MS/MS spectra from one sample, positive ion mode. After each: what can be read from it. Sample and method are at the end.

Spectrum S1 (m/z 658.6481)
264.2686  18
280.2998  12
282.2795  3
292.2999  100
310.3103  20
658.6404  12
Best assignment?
The ion is C44H84NO2+. Likely class: Sphingolipids. Confidence 1.00. tR 65.4 min.
Peak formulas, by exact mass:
- 310.3103: C20H40NO+
- 292.2999: C20H38N+
- 280.2998: C19H38N+
- 264.2686: C18H34N+

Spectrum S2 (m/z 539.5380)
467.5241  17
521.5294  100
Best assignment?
The ion is C35H71O3+. Confidence 0.95. tR 66.6 min.
Peak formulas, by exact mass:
- 521.5294: C35H69O2+ (loss of H2O)

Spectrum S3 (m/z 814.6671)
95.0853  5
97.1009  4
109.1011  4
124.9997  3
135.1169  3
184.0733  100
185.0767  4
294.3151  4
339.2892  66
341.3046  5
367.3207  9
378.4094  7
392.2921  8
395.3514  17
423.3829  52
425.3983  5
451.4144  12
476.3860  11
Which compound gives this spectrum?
The ion is C47H93NO7P+. Likely class: Glycerophospholipids. Confidence 0.97. tR 67.1 min.
Peak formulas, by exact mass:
- 476.3860: C26H55NO4P+
- 451.4144: C29H55O3+
- 425.3983: C27H53O3+
- 423.3829: C27H51O3+
- 395.3514: C25H47O3+
- 392.2921: C20H43NO4P+
- 378.4094: C26H52N+
- 367.3207: C23H43O3+
- 341.3046: C21H41O3+
- 339.2892: C21H39O3+
- 294.3151: C20H40N+
- 184.0733: C5H15NO4P+
- 97.1009: C7H13+
- 95.0853: C7H11+

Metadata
Source: Homo sapiens
Mass spectrometer: LTQ Orbitrap Velos
Sample metadata: time: 12 hours; method: lipidomics, positive mode; material: Calu-3 2B4 cells; treatment: MERS-CoV expressing RFP infection
Data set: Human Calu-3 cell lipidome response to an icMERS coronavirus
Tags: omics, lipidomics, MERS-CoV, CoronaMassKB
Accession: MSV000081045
